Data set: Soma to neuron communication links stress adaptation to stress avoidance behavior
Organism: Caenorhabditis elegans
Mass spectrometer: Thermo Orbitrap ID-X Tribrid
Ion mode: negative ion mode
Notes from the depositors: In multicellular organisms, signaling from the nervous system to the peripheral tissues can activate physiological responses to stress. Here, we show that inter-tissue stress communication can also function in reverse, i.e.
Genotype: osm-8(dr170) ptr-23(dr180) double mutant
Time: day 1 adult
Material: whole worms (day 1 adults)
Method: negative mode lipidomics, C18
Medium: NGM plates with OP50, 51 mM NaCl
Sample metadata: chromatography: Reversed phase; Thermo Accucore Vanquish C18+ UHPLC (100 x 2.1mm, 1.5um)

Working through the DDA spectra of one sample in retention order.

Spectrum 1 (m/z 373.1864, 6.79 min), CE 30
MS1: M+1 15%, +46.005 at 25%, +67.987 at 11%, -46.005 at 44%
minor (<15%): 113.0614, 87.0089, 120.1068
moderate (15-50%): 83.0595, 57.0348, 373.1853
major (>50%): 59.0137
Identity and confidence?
The ion is C18H29O8-.
Assigned peaks: 373.1853 = precursor; 113.0614 = C6H9O2-; 87.0089 = C3H3O3-; 59.0137 = C2H3O2-; 57.0348 = C3H5O-

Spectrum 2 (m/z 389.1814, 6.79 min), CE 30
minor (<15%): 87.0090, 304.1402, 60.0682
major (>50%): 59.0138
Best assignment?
The ion is C18H29O9-.
Assigned peaks: 87.0090 = C3H3O3-; 59.0138 = C2H3O2-

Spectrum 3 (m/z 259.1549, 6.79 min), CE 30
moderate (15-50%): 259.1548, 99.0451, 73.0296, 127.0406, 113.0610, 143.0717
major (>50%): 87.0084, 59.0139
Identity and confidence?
The ion is C13H23O5-.
Assigned peaks: 259.1548 = precursor; 143.0717 = C7H11O3-; 127.0406 = C6H7O3-; 113.0610 = C6H9O2-; 99.0451 = C5H7O2-; 87.0084 = C3H3O3-; 73.0296 = C3H5O2-; 59.0139 = C2H3O2-

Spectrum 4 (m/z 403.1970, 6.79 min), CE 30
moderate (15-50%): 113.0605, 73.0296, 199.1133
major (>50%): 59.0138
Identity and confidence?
The ion is C19H31O9-.
Assigned peaks: 199.1133 = C14H15O-; 113.0605 = C6H9O2-; 73.0296 = C3H5O2-; 59.0138 = C2H3O2-

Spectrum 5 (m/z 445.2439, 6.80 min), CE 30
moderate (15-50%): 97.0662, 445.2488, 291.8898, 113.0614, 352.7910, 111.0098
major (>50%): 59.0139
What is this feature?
The ion is C22H37O9-.
Assigned peaks: 445.2488 = precursor; 113.0614 = C6H9O2-; 97.0662 = C6H9O-; 59.0139 = C2H3O2-

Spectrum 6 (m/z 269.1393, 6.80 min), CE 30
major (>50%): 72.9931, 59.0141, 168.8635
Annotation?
The ion is C14H21O5-.
Assigned peaks: 72.9931 = C2HO3-; 59.0141 = C2H3O2-

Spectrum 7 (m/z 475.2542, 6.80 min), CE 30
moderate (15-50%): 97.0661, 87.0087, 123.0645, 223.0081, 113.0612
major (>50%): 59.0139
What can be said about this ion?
The ion is C23H39O10-.
Assigned peaks: 113.0612 = C6H9O2-; 97.0661 = C6H9O-; 87.0087 = C3H3O3-; 59.0139 = C2H3O2-

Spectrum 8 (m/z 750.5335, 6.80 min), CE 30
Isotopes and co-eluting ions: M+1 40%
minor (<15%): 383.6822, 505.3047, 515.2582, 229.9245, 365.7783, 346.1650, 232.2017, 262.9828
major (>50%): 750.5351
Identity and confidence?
Not annotated.

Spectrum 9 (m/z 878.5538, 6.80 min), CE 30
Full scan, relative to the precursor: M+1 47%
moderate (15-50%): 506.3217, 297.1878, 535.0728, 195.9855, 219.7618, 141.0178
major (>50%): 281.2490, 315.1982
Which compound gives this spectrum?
No confident match or formula.

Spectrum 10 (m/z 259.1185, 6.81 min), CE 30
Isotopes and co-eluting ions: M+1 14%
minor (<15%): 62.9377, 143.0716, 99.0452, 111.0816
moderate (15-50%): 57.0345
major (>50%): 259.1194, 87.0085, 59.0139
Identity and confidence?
The ion is C12H19O6-.
Assigned peaks: 259.1194 = precursor; 143.0716 = C7H11O3-; 111.0816 = C7H11O-; 99.0452 = C5H7O2-; 87.0085 = C3H3O3-; 59.0139 = C2H3O2-; 57.0345 = C3H5O-

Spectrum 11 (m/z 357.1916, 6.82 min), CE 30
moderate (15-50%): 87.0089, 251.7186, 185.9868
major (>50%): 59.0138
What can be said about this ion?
The ion is C18H29O7-.
Assigned peaks: 87.0089 = C3H3O3-; 59.0138 = C2H3O2-

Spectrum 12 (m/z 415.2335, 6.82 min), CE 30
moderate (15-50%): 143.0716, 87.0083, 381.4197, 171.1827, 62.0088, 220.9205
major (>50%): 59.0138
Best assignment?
The ion is C21H35O8-.
Assigned peaks: 143.0716 = C7H11O3-; 87.0083 = C3H3O3-; 59.0138 = C2H3O2-

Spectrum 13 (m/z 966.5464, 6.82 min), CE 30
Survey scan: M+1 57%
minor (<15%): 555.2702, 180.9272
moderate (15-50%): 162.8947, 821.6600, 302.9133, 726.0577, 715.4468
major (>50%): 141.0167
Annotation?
Unassigned.

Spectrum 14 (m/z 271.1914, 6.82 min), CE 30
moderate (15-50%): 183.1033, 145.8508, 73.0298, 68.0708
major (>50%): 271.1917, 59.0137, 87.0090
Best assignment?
The ion is C15H27O4-.
Assigned peaks: 271.1917 = precursor; 183.1033 = C10H15O3- (loss of C5H12O); 87.0090 = C3H3O3-; 73.0298 = C3H5O2-; 59.0137 = C2H3O2-

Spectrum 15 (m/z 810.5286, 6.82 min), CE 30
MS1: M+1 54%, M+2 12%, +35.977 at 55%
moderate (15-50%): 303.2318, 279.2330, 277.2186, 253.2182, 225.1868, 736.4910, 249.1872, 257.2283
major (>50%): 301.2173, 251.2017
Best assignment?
Lipid: PC 34:5 (C42H74NO8P, [M+CH3COO]-). Sum composition; the individual chains are not resolved.
Assigned peaks: 736.4910 = C41H71NO8P- (loss of C3H6O2); 301.2173 = C20H29O2-; 279.2330 = C18H31O2-; 257.2283 = C19H29-; 253.2182 = C16H29O2-; 251.2017 = C16H27O2-; 225.1868 = C14H25O2-

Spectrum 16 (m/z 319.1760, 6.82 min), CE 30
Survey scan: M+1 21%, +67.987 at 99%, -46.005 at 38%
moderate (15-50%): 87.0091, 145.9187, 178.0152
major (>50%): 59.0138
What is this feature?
The ion is C15H27O7-.
Assigned peaks: 87.0091 = C3H3O3-; 59.0138 = C2H3O2-

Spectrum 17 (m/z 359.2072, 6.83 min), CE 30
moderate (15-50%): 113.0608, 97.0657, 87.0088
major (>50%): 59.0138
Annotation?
The ion is C18H31O7-.
Assigned peaks: 113.0608 = C6H9O2-; 97.0657 = C6H9O-; 87.0088 = C3H3O3-; 59.0138 = C2H3O2-

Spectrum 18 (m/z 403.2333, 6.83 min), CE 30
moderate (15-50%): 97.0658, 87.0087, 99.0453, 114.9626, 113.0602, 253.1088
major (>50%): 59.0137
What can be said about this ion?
The ion is C20H35O8-.
Assigned peaks: 113.0602 = C6H9O2-; 99.0453 = C5H7O2-; 97.0658 = C6H9O-; 87.0087 = C3H3O3-; 59.0137 = C2H3O2-

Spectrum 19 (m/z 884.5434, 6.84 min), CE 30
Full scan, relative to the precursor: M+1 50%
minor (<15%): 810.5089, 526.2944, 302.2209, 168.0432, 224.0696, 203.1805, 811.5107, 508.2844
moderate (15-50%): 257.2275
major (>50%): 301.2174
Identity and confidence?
[M+CH3COO]- of PC 20:5_20:5, C48H76NO8P (rule-based lipid annotation). Chain lengths come from the fragments; sn-positions and double-bond positions are open.
Assigned peaks: 810.5089 = C47H73NO8P- (loss of C3H6O2); 526.2944 = C27H45NO7P-; 301.2174 = C20H29O2-; 257.2275 = C19H29-; 224.0696 = C7H15NO5P-; 168.0432 = C4H11NO4P-

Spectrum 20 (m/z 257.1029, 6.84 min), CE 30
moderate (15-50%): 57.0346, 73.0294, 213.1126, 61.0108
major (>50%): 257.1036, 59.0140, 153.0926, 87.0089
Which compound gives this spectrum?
The ion is C12H17O6-.
Assigned peaks: 257.1036 = precursor; 213.1126 = C11H17O4- (loss of CO2); 153.0926 = C9H13O2-; 87.0089 = C3H3O3-; 73.0294 = C3H5O2-; 59.0140 = C2H3O2-; 57.0346 = C3H5O-
